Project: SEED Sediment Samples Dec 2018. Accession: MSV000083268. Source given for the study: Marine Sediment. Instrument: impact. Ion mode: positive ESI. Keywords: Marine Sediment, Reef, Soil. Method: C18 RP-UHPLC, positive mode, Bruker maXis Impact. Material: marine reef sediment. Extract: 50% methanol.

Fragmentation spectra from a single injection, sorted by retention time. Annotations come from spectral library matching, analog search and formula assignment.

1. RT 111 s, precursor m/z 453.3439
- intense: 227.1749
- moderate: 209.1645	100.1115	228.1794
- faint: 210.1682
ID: Ion formula C24H45N4O4+; adduct and structure open.
Peaks: 100.1115 C6H14N+ | 209.1645 C12H21N2O+ | 227.1749 C12H23N2O2+

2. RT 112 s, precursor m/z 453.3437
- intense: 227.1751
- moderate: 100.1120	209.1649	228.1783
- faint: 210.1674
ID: Ion formula C24H45N4O4+; adduct and structure open.
Peaks: 100.1120 C6H14N+ | 209.1649 C12H21N2O+ | 227.1751 C12H23N2O2+

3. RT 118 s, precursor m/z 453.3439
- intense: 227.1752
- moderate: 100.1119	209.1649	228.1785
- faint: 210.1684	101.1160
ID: Ion formula C24H45N4O4+; adduct and structure open.
Peaks: 100.1119 C6H14N+ | 209.1649 C12H21N2O+ | 227.1752 C12H23N2O2+

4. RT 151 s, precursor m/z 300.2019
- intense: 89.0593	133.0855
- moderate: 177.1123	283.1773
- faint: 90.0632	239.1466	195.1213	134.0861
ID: C12H26O7, seen as [M+NH4]+; assigned to Hexaethylene glycol, OCCOCCOCCOCCOCCOCCO. Class: Organooxygen compounds.
Chance of each structure for C12H26O7 [M+NH4]+: Hexaethylene glycol, OCCOCCOCCOCCOCCOCCO, p=94% | something else, p=6%
Peaks: 89.0593 C4H9O2+ (piece *CCOCCO) | 133.0855 C6H13O3+ (piece *CCOCCOCCO)

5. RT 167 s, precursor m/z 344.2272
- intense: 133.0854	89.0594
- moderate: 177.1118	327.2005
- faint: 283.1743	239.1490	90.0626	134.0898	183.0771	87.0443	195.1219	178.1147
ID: [M+NH4]+ of C14H30O8. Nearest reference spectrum heptaethylene glycol, OCCOCCOCCOCCOCCOCCOCCO; the fit is partial, so an isomer is as likely. Class: Organic oxygen compounds > Organooxygen compounds.
Peaks: 87.0443 C4H7O2+ | 89.0594 C4H9O2+ | 133.0854 C6H13O3+ | 195.1219 C8H19O5+

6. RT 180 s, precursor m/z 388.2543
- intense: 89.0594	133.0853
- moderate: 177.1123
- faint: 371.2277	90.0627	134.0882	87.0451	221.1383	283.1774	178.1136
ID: C16H34O9, seen as [M+NH4]+; assigned to Octaethylene glycol, OCCOCCOCCOCCOCCOCCOCCOCCO. Class: Organooxygen compounds.
Chance of each structure for C16H34O9 [M+NH4]+: Octaethylene glycol, OCCOCCOCCOCCOCCOCCOCCOCCO, p=91% | something else, p=9%
Peaks: 89.0594 C4H9O2+ (piece *CCOCCO) | 133.0853 C6H13O3+ (piece *CCOCCOCCO) | 177.1123 C8H17O4+ (piece *CCOCCOCCOCCO) | 371.2277 C16H35O9+ (NH3 lost)

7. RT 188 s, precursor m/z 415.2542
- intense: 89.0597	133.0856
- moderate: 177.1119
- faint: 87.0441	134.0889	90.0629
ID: C18H38O10, [M+H]+: Nonaethylene glycol or an isomer (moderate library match). OCCOCCOCCOCCOCCOCCOCCOCCOCCO.
Peaks: 87.0441 C4H7O2+ | 89.0597 C4H9O2+ | 133.0856 C6H13O3+ | 177.1119 C8H17O4+

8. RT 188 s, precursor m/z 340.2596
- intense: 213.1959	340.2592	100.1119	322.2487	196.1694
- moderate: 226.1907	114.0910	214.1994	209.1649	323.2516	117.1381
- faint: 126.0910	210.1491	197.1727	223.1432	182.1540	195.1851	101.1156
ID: Ion C18H34N3O3+, likely [M+H]+ of C18H33N3O3; structure open.
Chance of each structure for C18H33N3O3 [M+H]+: O=C1CCCCCNC(=O)CCCCC(=O)NCCCCCCN1 (in silico), p=17% | O=C1CCCCCNC(=O)CCCCCNC(=O)CCCCCN1, p=12% | something else, p=71%
Peaks: 100.1119 C6H14N+ | 114.0910 C6H12NO+ | 117.1381 C6H17N2+ | 126.0910 C7H12NO+ | 182.1540 C11H20NO+ | 195.1851 C12H23N2+ | 196.1694 C12H22NO+ | 209.1649 C12H21N2O+ | 210.1491 C12H20NO2+ | 213.1959 C12H25N2O+ | 223.1432 C12H19N2O2+ | 226.1907 C12H24N3O+ | 322.2487 C18H32N3O2+ (H2O lost) | 340.2592 C18H34N3O3+ (precursor)

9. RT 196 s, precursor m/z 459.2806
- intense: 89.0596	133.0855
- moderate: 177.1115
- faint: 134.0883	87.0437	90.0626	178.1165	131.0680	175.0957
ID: Level 3: C20H42O11 | [M+H]+ | decaethylene glycol or isomer | OCCOCCOCCOCCOCCOCCOCCOCCOCCOCCO. (Organic oxygen compounds / Organooxygen compounds).
Peaks: 87.0437 C4H7O2+ | 89.0596 C4H9O2+ | 133.0855 C6H13O3+ | 175.0957 C8H15O4+ | 177.1115 C8H17O4+

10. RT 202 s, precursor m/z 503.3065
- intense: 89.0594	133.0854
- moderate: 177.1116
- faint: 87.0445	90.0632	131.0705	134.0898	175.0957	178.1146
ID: Putatively undecaethylene glycol (C22H46O12, [M+H]+): OCCOCCOCCOCCOCCOCCOCCOCCOCCOCCOCCO.
Peaks: 87.0445 C4H7O2+ | 89.0594 C4H9O2+ (piece *CCOCCO) | 131.0705 C6H11O3+ | 133.0854 C6H13O3+ (piece *CCOCCOCCO) | 175.0957 C8H15O4+ | 177.1116 C8H17O4+ (piece *CCOCCOCCOCCO)

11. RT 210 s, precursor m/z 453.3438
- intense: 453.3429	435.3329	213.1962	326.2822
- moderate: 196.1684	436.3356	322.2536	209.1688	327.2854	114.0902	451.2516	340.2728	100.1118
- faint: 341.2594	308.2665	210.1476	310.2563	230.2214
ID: Ion C24H45N4O4+, likely [M+H]+ of C24H44N4O4; structure open. Class: Lactams.
Chance of each structure for C24H44N4O4 [M+H]+: O=C1CCCCCNC(=O)CCCCCNC(=O)CCCCC(=O)NCCCCCCN1 (in silico), p=9% | O=C1CCCCC(=O)NCCCCCCNC(=O)CCCCC(=O)NCCCCCCN1, p=8% | O=C1CCCCCNC(=O)CCCCCNC(=O)CCCCCNC(=O)CCCCCN1, p=6% | something else, p=77%
Peaks: 100.1118 C6H14N+ | 196.1684 C12H22NO+ | 213.1962 C12H25N2O+ | 230.2214 C12H28N3O+ | 322.2536 C23H32N+ | 341.2594 C22H33N2O+ | 435.3329 C24H43N4O3+ (H2O lost) | 453.3429 C24H45N4O4+ (precursor)

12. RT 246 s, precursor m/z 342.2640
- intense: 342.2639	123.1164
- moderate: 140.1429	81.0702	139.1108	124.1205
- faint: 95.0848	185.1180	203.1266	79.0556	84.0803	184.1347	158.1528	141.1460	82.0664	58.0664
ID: Ion formula C19H36NO4+; adduct and structure open.
Peaks: 81.0702 C6H9+ | 84.0803 C5H10N+ | 95.0848 C7H11+ | 123.1164 C9H15+ | 139.1108 C9H15O+ | 140.1429 C9H18N+ | 203.1266 C10H19O4+ | 342.2639 C19H36NO4+ (precursor)

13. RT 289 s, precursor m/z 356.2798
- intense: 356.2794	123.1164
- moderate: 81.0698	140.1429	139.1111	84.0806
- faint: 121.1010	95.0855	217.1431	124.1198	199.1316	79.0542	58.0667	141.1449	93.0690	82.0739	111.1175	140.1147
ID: Ion C20H38NO4+, likely [M+H]+ of C20H37NO4; structure open. Class: Fatty Acyls.
Chance of each structure for C20H37NO4 [M+H]+: COC(=O)CCCCCCCCC(=O)OC1CC(C)(C)NC(C)(C)C1 (in silico), p=20% | something else, p=80%
Peaks: 81.0698 C6H9+ | 84.0806 C5H10N+ | 95.0855 C7H11+ | 121.1010 C9H13+ | 123.1164 C9H15+ | 139.1111 C9H15O+ | 140.1429 C9H18N+ | 217.1431 C11H21O4+ | 356.2794 C20H38NO4+ (precursor)

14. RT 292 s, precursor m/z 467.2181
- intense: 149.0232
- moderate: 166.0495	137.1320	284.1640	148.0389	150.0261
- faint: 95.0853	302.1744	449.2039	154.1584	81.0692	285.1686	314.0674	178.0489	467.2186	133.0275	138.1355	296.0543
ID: Ion C26H31N2O6+, likely [M+H]+ of C26H30N2O6; structure open.
Peaks: 81.0692 C6H9+ | 95.0853 C7H11+ | 137.1320 C10H17+ | 148.0389 C8H6NO2+ | 149.0232 C8H5O3+ | 154.1584 C10H20N+ | 166.0495 C8H8NO3+ | 284.1640 C18H22NO2+ | 302.1744 C18H24NO3+ | 467.2186 C26H31N2O6+ (precursor)

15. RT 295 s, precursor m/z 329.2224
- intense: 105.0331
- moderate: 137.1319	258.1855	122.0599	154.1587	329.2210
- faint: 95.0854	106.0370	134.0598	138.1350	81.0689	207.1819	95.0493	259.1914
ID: Ion C20H29N2O2+, likely [M+H]+ of C20H28N2O2; structure open.
Chance of each structure for C20H28N2O2 [M+H]+: C=CC(=O)NC1CC(C)(C)CC(C)(CNC(=O)c2ccccc2)C1 (in silico), p=17% | something else, p=83%
Peaks: 95.0854 C7H11+ | 105.0331 C7H5O+ | 122.0599 C7H8NO+ | 134.0598 C8H8NO+ | 137.1319 C10H17+ | 154.1587 C10H20N+ | 258.1855 C17H24NO+ (C3H5NO lost) | 329.2210 C20H29N2O2+ (precursor)

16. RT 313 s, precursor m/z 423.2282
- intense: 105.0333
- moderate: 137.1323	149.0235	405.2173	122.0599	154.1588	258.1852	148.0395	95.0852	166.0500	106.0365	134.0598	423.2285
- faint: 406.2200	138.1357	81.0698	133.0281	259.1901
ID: Ion C25H31N2O4+, likely [M+H]+ of C25H30N2O4; structure open. Class: Benzene and substituted derivatives.
Peaks: 95.0852 C7H11+ | 105.0333 C7H5O+ | 122.0599 C7H8NO+ | 134.0598 C8H8NO+ | 137.1323 C10H17+ | 148.0395 C8H6NO2+ | 149.0235 C8H5O3+ | 154.1588 C10H20N+ | 166.0500 C8H8NO3+ | 258.1852 C17H24NO+ | 405.2173 C25H29N2O3+ (H2O lost) | 423.2285 C25H31N2O4+ (precursor)

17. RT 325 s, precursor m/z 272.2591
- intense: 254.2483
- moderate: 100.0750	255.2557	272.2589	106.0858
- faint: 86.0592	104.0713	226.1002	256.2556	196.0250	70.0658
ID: Ion C16H34NO2+, likely [M+H]+ of C16H33NO2; structure open.
Chance of each structure for C16H33NO2 [M+H]+: CCCCCCCCCCCCN1CCOC(O)C1 (in silico), p=11% | something else, p=89%
Peaks: 70.0658 C4H8N+ | 86.0592 C4H8NO+ | 100.0750 C5H10NO+ | 104.0713 C4H10NO2+ | 106.0858 C4H12NO2+ | 254.2483 C16H32NO+ (H2O lost) | 272.2589 C16H34NO2+ (precursor)

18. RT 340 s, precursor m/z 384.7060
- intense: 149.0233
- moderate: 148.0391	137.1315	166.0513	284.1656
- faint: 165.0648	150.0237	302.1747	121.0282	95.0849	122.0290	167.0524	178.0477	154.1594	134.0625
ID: Unknown.

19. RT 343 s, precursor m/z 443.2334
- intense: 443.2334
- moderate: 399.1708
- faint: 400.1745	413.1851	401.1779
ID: Ion formula C28H31N2O3+; adduct and structure open. Class: Benzopyrans.
Peaks: 399.1708 C25H23N2O3+ (C3H8 lost) | 413.1851 C26H25N2O3+ (C2H6 lost) | 443.2334 C28H31N2O3+ (precursor)

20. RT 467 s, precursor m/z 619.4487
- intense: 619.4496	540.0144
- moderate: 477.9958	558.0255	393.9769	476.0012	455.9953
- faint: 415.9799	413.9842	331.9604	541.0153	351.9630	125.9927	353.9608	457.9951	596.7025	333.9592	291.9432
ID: Unassigned.

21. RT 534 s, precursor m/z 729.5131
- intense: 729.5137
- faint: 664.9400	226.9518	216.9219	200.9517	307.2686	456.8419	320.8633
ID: No annotation.

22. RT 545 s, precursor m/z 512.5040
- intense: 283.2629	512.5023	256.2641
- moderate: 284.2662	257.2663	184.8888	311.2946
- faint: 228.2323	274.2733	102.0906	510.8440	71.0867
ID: Ion formula C32H66NO3+; adduct and structure open. Class: Fatty Acyls.
Peaks: 102.0906 C5H12NO+ | 228.2323 C14H30NO+ | 256.2641 C16H34NO+ | 274.2733 C16H36NO2+ | 283.2629 C18H35O2+ | 311.2946 C20H39O2+ | 512.5023 C32H66NO3+ (precursor)

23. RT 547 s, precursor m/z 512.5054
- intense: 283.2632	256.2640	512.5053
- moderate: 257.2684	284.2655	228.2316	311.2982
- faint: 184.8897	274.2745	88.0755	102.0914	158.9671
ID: Ion formula C32H66NO3+; adduct and structure open.
Peaks: 228.2316 C14H30NO+ | 256.2640 C16H34NO+ | 283.2632 C18H35O2+ | 512.5053 C32H66NO3+ (precursor)
